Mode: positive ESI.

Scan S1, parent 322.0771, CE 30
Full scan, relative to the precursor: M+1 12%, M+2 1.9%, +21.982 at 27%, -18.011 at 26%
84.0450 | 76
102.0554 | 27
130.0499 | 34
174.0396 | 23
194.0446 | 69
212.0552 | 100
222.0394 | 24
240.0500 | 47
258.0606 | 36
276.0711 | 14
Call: Likely formula C11H15NO10 ([M+H]+, ion C11H16NO10+). Class: Carboxylic acids and derivatives. Estimated probability 1.00. tR 0.2 min.
Possible structures for C11H15NO10 [M+H]+ (probability): O=C(O)CCC(NC(=O)CC(O)(CC(=O)O)C(=O)O)C(=O)O 30% | O=C(O)CCC(NC(=O)C(O)(CC(=O)O)CC(=O)O)C(=O)O 23% | NC(CCC(=O)O)C(=O)OC(CC(=O)O)(CC(=O)O)C(=O)O 5% | other 42%
Peak formulas, by exact mass: 84.0450 C4H6NO+ | 102.0554 C4H8NO2+ | 130.0499 C5H8NO3+ | 174.0396 C6H8NO5+ | 194.0446 C9H8NO4+ | 212.0552 C9H10NO5+ | 222.0394 C10H8NO5+

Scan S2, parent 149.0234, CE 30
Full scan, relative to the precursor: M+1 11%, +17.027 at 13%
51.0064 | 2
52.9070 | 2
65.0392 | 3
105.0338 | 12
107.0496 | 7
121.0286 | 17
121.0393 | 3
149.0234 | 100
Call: Composition C8H5O3+; not identified further. Estimated probability 0.99. tR 0.7 min.
Peak formulas, by exact mass: 65.0392 C5H5+ | 105.0338 C7H5O+ | 121.0286 C7H5O2+ | 149.0234 C8H5O3+ precursor

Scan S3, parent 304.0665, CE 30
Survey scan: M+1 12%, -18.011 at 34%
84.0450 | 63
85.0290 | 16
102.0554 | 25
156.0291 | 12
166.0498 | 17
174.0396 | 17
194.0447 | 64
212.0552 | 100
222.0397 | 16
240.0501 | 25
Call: Composition C11H14NO9+; not identified further. Class: Carboxylic acids and derivatives. Estimated probability 1.00. tR 0.2 min.
Possible structures (probability): O=C(O)CCC(C(=O)O)N1C(=O)CC(O)(CC(=O)O)C1=O as [M+H]+ 18% | O=C(O)CCC(NC(=O)CC(O)(CC(=O)O)C(=O)O)C(=O)O as [M+H-H2O]+ 7% | other 75%
Peak formulas, by exact mass: 84.0450 C4H6NO+ | 85.0290 C4H5O2+ | 102.0554 C4H8NO2+ | 156.0291 C6H6NO4+ | 166.0498 C8H8NO3+ | 174.0396 C6H8NO5+ | 194.0447 C9H8NO4+ | 212.0552 C9H10NO5+ | 222.0397 C10H8NO5+ | 240.0501 C10H10NO6+

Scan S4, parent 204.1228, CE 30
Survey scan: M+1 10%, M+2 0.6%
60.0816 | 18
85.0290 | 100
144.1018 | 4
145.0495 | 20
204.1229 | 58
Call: Composition C9H18NO4+; not identified further. Class: Carboxylic acids and derivatives. Estimated probability 1.00. tR 0.2 min.
Peak formulas, by exact mass: 60.0816 C3H10N+ | 85.0290 C4H5O2+ | 145.0495 C6H9O4+ | 204.1229 C9H18NO4+ precursor

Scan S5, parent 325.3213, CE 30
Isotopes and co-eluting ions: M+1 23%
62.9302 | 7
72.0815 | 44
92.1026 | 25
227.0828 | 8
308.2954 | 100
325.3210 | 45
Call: Composition C20H41N2O+; not identified further. Estimated probability 0.98. tR 1.4 min.
Peak formulas, by exact mass: 72.0815 C4H10N+ | 308.2954 C20H38NO+ | 325.3210 C20H41N2O+ precursor

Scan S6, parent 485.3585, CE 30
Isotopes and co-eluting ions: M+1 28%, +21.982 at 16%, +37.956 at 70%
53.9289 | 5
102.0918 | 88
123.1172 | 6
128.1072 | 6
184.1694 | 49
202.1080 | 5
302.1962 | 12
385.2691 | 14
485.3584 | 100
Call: Likely formula C26H48N2O6 ([M+H]+, ion C26H49N2O6+). Class: Piperidines. Estimated probability 0.98. tR 0.4 min.
Possible structures for C26H48N2O6 [M+H]+ (probability): CC1(C)CC(OC(=O)CCC(=O)OC2CC(C)(C)N(CCO)C(C)(C)C2)CC(C)(C)N1CCO 49% | CCON1C(C)(C)CC(OC(=O)CCC(=O)OC2CC(C)(C)N(OCC)C(C)(C)C2)CC1(C)C 5% | other 46%
Peak formulas, by exact mass: 102.0918 C5H12NO+ | 123.1172 C9H15+ | 128.1072 C7H14NO+ | 184.1694 C11H22NO+ | 202.1080 C9H16NO4+ | 302.1962 C15H28NO5+ | 485.3584 C26H49N2O6+ precursor

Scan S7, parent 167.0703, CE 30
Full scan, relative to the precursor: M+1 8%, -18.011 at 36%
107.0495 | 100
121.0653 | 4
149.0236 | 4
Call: Composition C9H11O3+; not identified further. Estimated probability 1.00. tR 0.6 min.
Peak formulas, by exact mass: 107.0495 C7H7O+ | 121.0653 C8H9O+

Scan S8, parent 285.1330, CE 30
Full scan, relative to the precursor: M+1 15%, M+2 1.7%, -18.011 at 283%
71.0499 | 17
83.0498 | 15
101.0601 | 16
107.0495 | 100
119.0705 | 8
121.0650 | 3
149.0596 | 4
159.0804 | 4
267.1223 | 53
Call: Likely formula C14H20O6 ([M+H]+, ion C14H21O6+). Class: Fatty Acyls. Estimated probability 1.00. tR 0.8 min.
Possible structures for C14H20O6 [M+H]+ (probability): O=C(CCc1ccc(O)cc1)OCC(CO)(CO)CO (in silico) 18% | other 82%
Peak formulas, by exact mass: 71.0499 C4H7O+ | 83.0498 C5H7O+ | 101.0601 C5H9O2+ | 107.0495 C7H7O+ | 119.0705 C5H11O3+

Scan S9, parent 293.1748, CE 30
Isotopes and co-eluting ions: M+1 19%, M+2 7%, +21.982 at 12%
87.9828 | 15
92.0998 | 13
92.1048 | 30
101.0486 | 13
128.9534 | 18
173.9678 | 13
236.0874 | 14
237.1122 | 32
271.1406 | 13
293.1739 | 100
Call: No confident match or formula. tR 0.7 min.

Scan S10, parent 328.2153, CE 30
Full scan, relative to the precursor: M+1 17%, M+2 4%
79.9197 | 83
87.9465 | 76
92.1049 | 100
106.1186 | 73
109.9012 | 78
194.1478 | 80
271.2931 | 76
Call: No annotation. tR 1.1 min.

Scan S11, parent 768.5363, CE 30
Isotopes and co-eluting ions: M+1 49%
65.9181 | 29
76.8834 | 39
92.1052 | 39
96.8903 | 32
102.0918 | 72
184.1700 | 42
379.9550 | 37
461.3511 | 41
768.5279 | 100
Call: No confident match or formula. tR 1.1 min.

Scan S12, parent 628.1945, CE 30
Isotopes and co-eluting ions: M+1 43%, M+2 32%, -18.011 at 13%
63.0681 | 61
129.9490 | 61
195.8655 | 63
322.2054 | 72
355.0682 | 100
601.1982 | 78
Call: No annotation. tR 0.9 min.

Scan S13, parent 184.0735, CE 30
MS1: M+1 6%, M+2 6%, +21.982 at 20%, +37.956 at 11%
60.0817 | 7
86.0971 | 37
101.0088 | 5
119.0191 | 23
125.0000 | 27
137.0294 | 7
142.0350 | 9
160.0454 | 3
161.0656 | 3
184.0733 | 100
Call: Composition C5H15NO4P+; not identified further. Estimated probability 1.00. tR 0.5 min.
Peak formulas, by exact mass: 60.0817 C3H10N+ | 86.0971 C5H12N+ | 125.0000 C2H6O4P+ | 184.0733 C5H15NO4P+ precursor

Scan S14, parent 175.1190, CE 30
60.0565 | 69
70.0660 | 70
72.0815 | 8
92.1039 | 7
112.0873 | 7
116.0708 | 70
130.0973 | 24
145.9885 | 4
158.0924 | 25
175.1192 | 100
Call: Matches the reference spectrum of Arginine. Formula C6H14N4O2, ion [M+H]+, structure N=C(N)NCCCC(N)C(=O)O. Compound class: Organic acids and derivatives / Carboxylic acids and derivatives. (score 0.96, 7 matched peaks). tR 0.4 min.
Peak formulas, by exact mass: 70.0660 C4H8N+ | 72.0815 C4H10N+ | 112.0873 C5H10N3+ | 116.0708 C5H10NO2+ | 130.0973 C5H12N3O+ | 158.0924 C6H12N3O2+ | 175.1192 C6H15N4O2+ precursor

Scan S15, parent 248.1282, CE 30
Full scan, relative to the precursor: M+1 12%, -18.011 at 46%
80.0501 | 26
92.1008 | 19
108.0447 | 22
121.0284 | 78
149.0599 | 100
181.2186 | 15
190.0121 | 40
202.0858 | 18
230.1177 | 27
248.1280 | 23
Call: Composition C14H18NO3+; not identified further. Estimated probability 0.99. tR 0.6 min.
Peak formulas, by exact mass: 80.0501 C5H6N+ | 108.0447 C6H6NO+ | 121.0284 C7H5O2+ | 149.0599 C9H9O2+ | 230.1177 C14H16NO2+ | 248.1280 C14H18NO3+ precursor

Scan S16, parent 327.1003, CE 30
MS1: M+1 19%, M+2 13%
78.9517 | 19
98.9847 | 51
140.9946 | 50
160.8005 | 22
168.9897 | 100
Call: Unknown. tR 1.0 min.

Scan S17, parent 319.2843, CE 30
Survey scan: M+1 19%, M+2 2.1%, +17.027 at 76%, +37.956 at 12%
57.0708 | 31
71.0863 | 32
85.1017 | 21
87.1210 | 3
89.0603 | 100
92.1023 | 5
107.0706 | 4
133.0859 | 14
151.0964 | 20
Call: C18H38O4, seen as [M+H]+. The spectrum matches Triethylene Glycol Monododecyl Ether, CCCCCCCCCCCCOCCOCCOCCO (MSI level 2). Branching and double-bond position are not determined by this spectrum. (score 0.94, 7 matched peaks). tR 1.2 min.
Peak formulas, by exact mass: 57.0708 C4H9+ | 71.0863 C5H11+ | 85.1017 C6H13+ | 107.0706 C4H11O3+ | 151.0964 C6H15O4+

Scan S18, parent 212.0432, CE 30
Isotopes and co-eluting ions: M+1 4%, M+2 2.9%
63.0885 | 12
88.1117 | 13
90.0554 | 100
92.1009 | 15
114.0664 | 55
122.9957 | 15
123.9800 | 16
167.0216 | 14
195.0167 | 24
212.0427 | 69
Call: [M+H]+, C4H10N3O5P, CN(CC(=O)O)C(=N)NP(=O)(O)O, Phosphocreatine [level 2]. Belongs to Carboxylic acids and derivatives. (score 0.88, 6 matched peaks). tR 0.6 min.
Peak formulas, by exact mass: 90.0554 C3H8NO2+ | 114.0664 C4H8N3O+ | 123.9800 CH3NO4P+ | 167.0216 C3H8N2O4P+ | 195.0167 C4H8N2O5P+ | 212.0427 C4H11N3O5P+ precursor

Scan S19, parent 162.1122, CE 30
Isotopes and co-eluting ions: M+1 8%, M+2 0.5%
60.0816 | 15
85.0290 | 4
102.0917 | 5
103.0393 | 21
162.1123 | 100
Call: Composition C7H16NO3+; not identified further. Estimated probability 1.00. tR 0.2 min.
Peak formulas, by exact mass: 60.0816 C3H10N+ | 85.0290 C4H5O2+ | 102.0917 C5H12NO+ | 103.0393 C4H7O3+ | 162.1123 C7H16NO3+ precursor

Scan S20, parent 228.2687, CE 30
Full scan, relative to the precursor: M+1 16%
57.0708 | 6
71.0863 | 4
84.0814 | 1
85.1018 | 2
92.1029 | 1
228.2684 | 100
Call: Composition C15H34N+; not identified further. Class: Organonitrogen compounds. Estimated probability 1.00. tR 1.4 min.
Peak formulas, by exact mass: 57.0708 C4H9+ | 71.0863 C5H11+ | 85.1018 C6H13+ | 228.2684 C15H34N+ precursor

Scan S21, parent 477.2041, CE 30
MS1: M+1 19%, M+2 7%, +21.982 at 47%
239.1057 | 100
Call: Composition C16H37N4O8S2+; not identified further. Class: Diazinanes. Estimated probability 0.95. tR 0.2 min.
Peak formulas, by exact mass: 239.1057 C14H13N3O+•

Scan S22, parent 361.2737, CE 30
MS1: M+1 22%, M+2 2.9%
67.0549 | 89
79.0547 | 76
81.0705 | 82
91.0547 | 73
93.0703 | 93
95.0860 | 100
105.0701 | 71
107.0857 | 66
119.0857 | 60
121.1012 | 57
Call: Composition C23H37O3+; not identified further. Estimated probability 1.00. tR 1.3 min.
Peak formulas, by exact mass: 67.0549 C5H7+ | 79.0547 C6H7+ | 81.0705 C6H9+ | 91.0547 C7H7+ | 93.0703 C7H9+ | 95.0860 C7H11+ | 105.0701 C8H9+ | 107.0857 C8H11+ | 119.0857 C9H11+ | 121.1012 C9H13+

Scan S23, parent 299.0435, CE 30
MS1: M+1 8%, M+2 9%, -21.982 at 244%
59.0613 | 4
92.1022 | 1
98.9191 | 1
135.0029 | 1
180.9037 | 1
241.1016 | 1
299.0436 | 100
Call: Composition C8H17KN2NaO4S+; not identified further. This ion alone may not settle the call. Estimated probability 0.95. tR 0.2 min.
Peak formulas, by exact mass: 59.0613 C2H7N2+ | 299.0436 C8H17KN2NaO4S+ precursor

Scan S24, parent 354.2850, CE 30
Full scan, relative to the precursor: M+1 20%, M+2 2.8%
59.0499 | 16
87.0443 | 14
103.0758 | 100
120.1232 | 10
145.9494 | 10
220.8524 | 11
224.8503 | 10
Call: Likely formula C17H36O6 ([M+NH4]+, ion C17H40NO6+). Class: Organooxygen compounds. Estimated probability 0.90. tR 1.1 min.
Possible structures for C17H36O6 [M+NH4]+ (probability): CCCCOCCOCCOCOCCOCCOCCCC 26% | other 74%
Peak formulas, by exact mass: 59.0499 C3H7O+ | 87.0443 C4H7O2+ | 103.0758 C5H11O2+

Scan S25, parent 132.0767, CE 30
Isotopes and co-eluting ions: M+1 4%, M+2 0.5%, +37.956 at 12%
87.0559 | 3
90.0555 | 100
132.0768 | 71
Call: Composition C4H10N3O2+; not identified further. Class: Carboxylic acids and derivatives. Estimated probability 1.00. tR 0.2 min.
Peak formulas, by exact mass: 90.0555 C3H8NO2+ | 132.0768 C4H10N3O2+ precursor

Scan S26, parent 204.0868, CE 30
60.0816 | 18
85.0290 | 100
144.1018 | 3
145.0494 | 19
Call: Composition C8H14NO5+; not identified further. Estimated probability 0.92. tR 0.2 min.
Peak formulas, by exact mass: 60.0816 C3H10N+ | 85.0290 C4H5O2+ | 145.0494 C6H9O4+

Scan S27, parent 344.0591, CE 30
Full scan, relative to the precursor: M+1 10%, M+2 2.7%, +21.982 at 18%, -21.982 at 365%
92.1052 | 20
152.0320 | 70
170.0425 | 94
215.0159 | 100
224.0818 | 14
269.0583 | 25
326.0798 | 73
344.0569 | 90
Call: Likely formula C11H15NO10 ([M+Na]+, ion C11H15NNaO10+). Class: Carboxylic acids and derivatives. Estimated probability 0.97. tR 0.2 min.
Possible structures for C11H15NO10 [M+Na]+ (probability): O=C(O)CCC(NC(=O)CC(O)(CC(=O)O)C(=O)O)C(=O)O 16% | O=C(O)CCC(NC(=O)C(O)(CC(=O)O)CC(=O)O)C(=O)O 10% | NC(CCC(=O)OC(CC(=O)O)(CC(=O)O)C(=O)O)C(=O)O 9% | NC(CCC(=O)O)C(=O)OC(CC(=O)O)(CC(=O)O)C(=O)O 8% | NC(CCC(=O)O)C(=O)OC(=O)CC(O)(CC(=O)O)C(=O)O 5% | other 52%
Peak formulas, by exact mass: 152.0320 C5H7NNaO3+ | 170.0425 C5H9NNaO4+ | 215.0159 C6H8NaO7+ | 344.0569 C11H15NNaO10+ precursor

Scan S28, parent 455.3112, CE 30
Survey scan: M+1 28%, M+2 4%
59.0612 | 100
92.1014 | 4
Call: Composition C24H43N2O6+; not identified further. This ion alone may not settle the call. Estimated probability 0.97. tR 0.8 min.
Peak formulas, by exact mass: 59.0612 C2H7N2+

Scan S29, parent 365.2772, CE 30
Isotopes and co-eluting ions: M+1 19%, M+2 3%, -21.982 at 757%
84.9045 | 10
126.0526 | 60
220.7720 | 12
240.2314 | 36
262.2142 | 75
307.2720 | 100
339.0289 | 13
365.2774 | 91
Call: Lauramidopropyl betaine, CCCCCCCCCCCC(=O)NCCC[N+](C)(C)CC(=O)[O-] or a close isomer (C19H38N2O3, [M+Na]+). Class: Carboxylic acids and derivatives. Estimated probability 0.93. tR 0.8 min.
Possible structures for C19H38N2O3 [M+Na]+ (probability): Lauramidopropyl betaine, CCCCCCCCCCCC(=O)NCCC[N+](C)(C)CC(=O)[O-] 93% | other 7%
Peak formulas, by exact mass: 126.0526 C4H9NNaO2+ | 262.2142 C15H29NNaO+ | 307.2720 C17H36N2NaO+ | 365.2774 C19H38N2NaO3+ precursor

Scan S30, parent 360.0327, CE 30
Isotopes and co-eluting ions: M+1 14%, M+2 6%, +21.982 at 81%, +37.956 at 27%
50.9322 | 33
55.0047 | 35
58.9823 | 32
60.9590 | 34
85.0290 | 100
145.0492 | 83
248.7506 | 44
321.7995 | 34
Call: Likely formula C11H15NO10 ([M+K]+, ion C11H15KNO10+). Class: Carboxylic acids and derivatives. This ion alone may not settle the call. Estimated probability 0.93. tR 0.4 min.
Peak formulas, by exact mass: 85.0290 C4H5O2+ | 145.0492 C6H9O4+

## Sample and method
Organism or sample type: Homo sapiens
Mass spectrometer: Thermo Q Exactive Orbitrap
Study design: Human CD34+ derived erythroid cells were CRISPR edited to delete GLUT1 (SLC2A1) or given a non-targeting guide, then differentiated into reticulocytes. Metabolomics and lipidomics were run to find metabolic changes from GLUT1 absence.
Material: cultured CD34+-derived reticulocytes
Extract: MeOH:MeCN:H2O (5:3:2)
Method: lipidomics, positive mode
Project: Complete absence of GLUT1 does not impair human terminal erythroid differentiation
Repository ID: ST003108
